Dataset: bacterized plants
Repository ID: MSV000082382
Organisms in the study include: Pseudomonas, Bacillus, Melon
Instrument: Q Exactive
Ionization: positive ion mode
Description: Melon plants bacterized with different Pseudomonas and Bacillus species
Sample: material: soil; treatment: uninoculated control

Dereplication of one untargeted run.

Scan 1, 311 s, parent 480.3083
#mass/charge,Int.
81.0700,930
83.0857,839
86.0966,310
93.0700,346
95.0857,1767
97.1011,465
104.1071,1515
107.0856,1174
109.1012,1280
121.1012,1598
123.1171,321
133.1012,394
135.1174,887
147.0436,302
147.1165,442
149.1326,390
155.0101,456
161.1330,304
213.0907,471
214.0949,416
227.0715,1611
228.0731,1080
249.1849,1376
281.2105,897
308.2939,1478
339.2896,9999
Level 3: LPE 18:1 | C23H46NO7P | [M+H]+.
Peak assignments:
81.0700 = C6H9+
83.0857 = C6H11+
95.0857 = C7H11+
97.1011 = C7H13+
107.0856 = C8H11+
109.1012 = C8H13+
121.1012 = C9H13+
135.1174 = C10H15+
147.1165 = C11H15+
155.0101 = C3H8O5P+
213.0907 = C14H13O2+
249.1849 = C16H25O2+
281.2105 = C17H29O3+ loss of C6H18NO4P
308.2939 = C20H38NO+ loss of C3H9O6P
339.2896 = C21H39O3+ loss of C2H8NO4P

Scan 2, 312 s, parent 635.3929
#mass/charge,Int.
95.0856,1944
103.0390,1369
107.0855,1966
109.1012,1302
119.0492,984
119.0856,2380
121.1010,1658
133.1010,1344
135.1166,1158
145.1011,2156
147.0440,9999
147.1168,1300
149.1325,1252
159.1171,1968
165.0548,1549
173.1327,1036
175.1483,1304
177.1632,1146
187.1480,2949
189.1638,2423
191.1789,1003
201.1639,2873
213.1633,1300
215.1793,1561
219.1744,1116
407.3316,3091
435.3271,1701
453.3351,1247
Ion C39H55O7+, likely [M+H]+ of C39H54O7; structure open. Estimated probability 0.98.
Peak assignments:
95.0856 = C7H11+
103.0390 = C4H7O3+
107.0855 = C8H11+
109.1012 = C8H13+
119.0492 = C8H7O+
119.0856 = C9H11+
121.1010 = C9H13+
133.1010 = C10H13+
135.1166 = C10H15+
145.1011 = C11H13+
147.0440 = C9H7O2+
147.1168 = C11H15+
149.1325 = C11H17+
159.1171 = C12H15+
165.0548 = C9H9O3+
173.1327 = C13H17+
175.1483 = C13H19+
177.1632 = C13H21+
187.1480 = C14H19+
189.1638 = C14H21+
191.1789 = C14H23+
201.1639 = C15H21+
213.1633 = C16H21+
215.1793 = C16H23+
219.1744 = C15H23O+
407.3316 = C29H43O+
435.3271 = C30H43O2+
453.3351 = C30H45O3+ loss of C9H10O4

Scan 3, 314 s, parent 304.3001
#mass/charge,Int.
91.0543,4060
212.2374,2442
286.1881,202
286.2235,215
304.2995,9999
The ion is C21H38N+. Likely class: Benzene and substituted derivatives. Estimated probability 1.00.
Peak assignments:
91.0543 = C7H7+
212.2374 = C14H30N+ loss of C7H8
304.2995 = C21H38N+ precursor

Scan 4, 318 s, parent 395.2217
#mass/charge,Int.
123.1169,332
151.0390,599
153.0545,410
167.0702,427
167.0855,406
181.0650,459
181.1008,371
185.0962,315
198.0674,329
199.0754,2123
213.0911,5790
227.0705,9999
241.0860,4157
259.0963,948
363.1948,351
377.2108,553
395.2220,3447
The ion is C25H31O4+. Estimated probability 0.99.
Peak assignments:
151.0390 = C8H7O3+
153.0545 = C8H9O3+
167.0702 = C9H11O3+
167.0855 = C13H11+
181.0650 = C13H9O+
199.0754 = C13H11O2+ loss of C12H20O2
213.0911 = C14H13O2+ loss of C11H18O2
227.0705 = C14H11O3+ loss of C11H20O
241.0860 = C15H13O3+ loss of C10H18O
259.0963 = C15H15O4+ loss of C10H16
377.2108 = C25H29O3+ loss of H2O
395.2220 = C25H31O4+ precursor

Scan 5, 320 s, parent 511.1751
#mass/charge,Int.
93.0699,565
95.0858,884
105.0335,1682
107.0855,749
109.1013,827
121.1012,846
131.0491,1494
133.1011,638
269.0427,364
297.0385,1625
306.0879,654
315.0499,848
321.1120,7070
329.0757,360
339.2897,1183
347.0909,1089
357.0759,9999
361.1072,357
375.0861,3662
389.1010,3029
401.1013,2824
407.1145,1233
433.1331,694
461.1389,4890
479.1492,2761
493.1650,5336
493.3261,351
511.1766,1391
Ion C31H27O7+, likely [M+H]+ of C31H26O7; structure open. Estimated probability 0.90.
Peak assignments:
93.0699 = C7H9+
95.0858 = C7H11+
105.0335 = C7H5O+
107.0855 = C8H11+
109.1013 = C8H13+
121.1012 = C9H13+
131.0491 = C9H7O+
133.1011 = C10H13+
297.0385 = C16H9O6+
315.0499 = C16H11O7+ loss of C15H16
321.1120 = C20H17O4+ loss of C11H10O3
347.0909 = C21H15O5+ loss of C10H12O2
357.0759 = C22H13O5+ loss of C9H14O2
375.0861 = C22H15O6+ loss of C9H12O
389.1010 = C23H17O6+ loss of C8H10O
401.1013 = C24H17O6+ loss of C7H10O
407.1145 = C23H19O7+ loss of C8H8
461.1389 = C30H21O5+ loss of CH6O2
479.1492 = C30H23O6+ loss of CH4O
493.1650 = C31H25O6+ loss of H2O
511.1766 = C31H27O7+ precursor

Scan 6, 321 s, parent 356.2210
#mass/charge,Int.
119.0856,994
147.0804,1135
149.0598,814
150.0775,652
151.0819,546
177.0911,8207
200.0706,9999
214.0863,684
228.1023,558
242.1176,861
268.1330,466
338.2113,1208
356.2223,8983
The ion is C22H30NO3+. Likely class: Pyridines and derivatives. Estimated probability 1.00.
Peak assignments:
119.0856 = C9H11+
147.0804 = C10H11O+
149.0598 = C9H9O2+
177.0911 = C11H13O2+ loss of C11H17NO
200.0706 = C12H10NO2+ loss of C10H20O
214.0863 = C13H12NO2+ loss of C9H18O
228.1023 = C14H14NO2+ loss of C8H16O
242.1176 = C15H16NO2+ loss of C7H14O
268.1330 = C17H18NO2+ loss of C5H12O
338.2113 = C22H28NO2+ loss of H2O
356.2223 = C22H30NO3+ precursor

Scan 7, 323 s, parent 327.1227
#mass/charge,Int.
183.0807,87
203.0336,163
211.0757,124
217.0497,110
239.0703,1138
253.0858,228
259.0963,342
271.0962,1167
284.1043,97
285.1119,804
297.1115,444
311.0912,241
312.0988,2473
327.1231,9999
The ion is C19H19O5+. Estimated probability 0.99.
Peak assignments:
203.0336 = C11H7O4+ loss of C8H12O
211.0757 = C14H11O2+ loss of C5H8O3
217.0497 = C12H9O4+ loss of C7H10O
239.0703 = C15H11O3+ loss of C4H8O2
253.0858 = C16H13O3+ loss of C3H6O2
259.0963 = C15H15O4+ loss of C4H4O
271.0962 = C16H15O4+ loss of C3H4O
285.1119 = C17H17O4+ loss of C2H2O
297.1115 = C18H17O4+ loss of CH2O
311.0912 = C18H15O5+ loss of CH4
312.0988 = C18H16O5+•
327.1231 = C19H19O5+ precursor

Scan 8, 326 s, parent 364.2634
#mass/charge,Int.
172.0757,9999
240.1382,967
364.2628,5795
Ion C25H34NO+, likely [M+H]+ of C25H33NO; structure open. Estimated probability 0.86.
Peak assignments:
172.0757 = C11H10NO+ loss of C14H24
240.1382 = C16H18NO+ loss of C9H16
364.2628 = C25H34NO+ precursor
Structure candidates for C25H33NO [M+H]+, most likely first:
CC(C)=CCCC(C)=CCCC(C)=CCc1c(C)[nH]c2ccccc2c1=O: 46%
other: 54%

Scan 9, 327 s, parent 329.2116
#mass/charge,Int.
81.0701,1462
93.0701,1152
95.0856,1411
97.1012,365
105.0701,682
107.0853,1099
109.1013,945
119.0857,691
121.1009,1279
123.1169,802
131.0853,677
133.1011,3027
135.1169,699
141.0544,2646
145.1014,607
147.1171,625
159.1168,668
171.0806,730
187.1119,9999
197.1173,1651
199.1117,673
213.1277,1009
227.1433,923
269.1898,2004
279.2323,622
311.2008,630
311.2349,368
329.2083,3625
The ion is C21H29O3+. Estimated probability 1.00.
Peak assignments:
81.0701 = C6H9+
93.0701 = C7H9+
95.0856 = C7H11+
105.0701 = C8H9+
107.0853 = C8H11+
109.1013 = C8H13+
119.0857 = C9H11+
121.1009 = C9H13+
123.1169 = C9H15+
131.0853 = C10H11+ loss of C11H18O3
133.1011 = C10H13+ loss of C11H16O3
135.1169 = C10H15+ loss of C11H14O3
141.0544 = C7H9O3+ loss of C14H20
145.1014 = C11H13+ loss of C10H16O3
147.1171 = C11H15+ loss of C10H14O3
159.1168 = C12H15+ loss of C9H14O3
171.0806 = C12H11O+ loss of C9H18O2
187.1119 = C13H15O+ loss of C8H14O2
197.1173 = C11H17O3+ loss of C10H12
199.1117 = C14H15O+ loss of C7H14O2
213.1277 = C15H17O+ loss of C6H12O2
227.1433 = C16H19O+ loss of C5H10O2
269.1898 = C19H25O+ loss of C2H4O2
311.2008 = C21H27O2+ loss of H2O
329.2083 = C21H29O3+ precursor

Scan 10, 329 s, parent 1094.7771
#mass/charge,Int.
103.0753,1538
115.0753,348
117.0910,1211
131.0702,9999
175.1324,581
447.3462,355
Unknown.

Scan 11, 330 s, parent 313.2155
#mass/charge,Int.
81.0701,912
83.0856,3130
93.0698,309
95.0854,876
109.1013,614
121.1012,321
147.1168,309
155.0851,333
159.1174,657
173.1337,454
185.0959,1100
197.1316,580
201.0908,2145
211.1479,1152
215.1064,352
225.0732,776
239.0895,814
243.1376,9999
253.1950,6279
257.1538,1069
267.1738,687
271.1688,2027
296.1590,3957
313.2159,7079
The ion is C21H29O2+. Estimated probability 0.98.
Peak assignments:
81.0701 = C6H9+
83.0856 = C6H11+
95.0854 = C7H11+
109.1013 = C8H13+
159.1174 = C12H15+ loss of C9H14O2
185.0959 = C13H13O+ loss of C8H16O
197.1316 = C15H17+ loss of C6H12O2
201.0908 = C13H13O2+ loss of C8H16
211.1479 = C16H19+ loss of C5H10O2
243.1376 = C16H19O2+ loss of C5H10
253.1950 = C19H25+ loss of C2H4O2
257.1538 = C17H21O2+ loss of C4H8
267.1738 = C19H23O+ loss of C2H6O
271.1688 = C18H23O2+ loss of C3H6
313.2159 = C21H29O2+ precursor
Structure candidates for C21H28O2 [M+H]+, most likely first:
COc1cc2c(OC)cc3c(c2cc1C(C)C)CCCC3(C)C: 7%
COc1cc2c3c(cc(OC)c2cc1C(C)C)C(C)(C)CCC3: 5%
COc1c(C(C)C)cc2ccc3c(c2c1OC)CCCC3(C)C: 5%
COc1cc2c(cc1C(C)C)C(=O)C=C1C(C)(C)CCCC12C: 3%
other: 80%

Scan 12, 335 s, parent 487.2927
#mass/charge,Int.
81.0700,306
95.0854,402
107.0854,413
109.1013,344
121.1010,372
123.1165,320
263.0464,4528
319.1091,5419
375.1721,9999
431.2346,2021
Unknown.
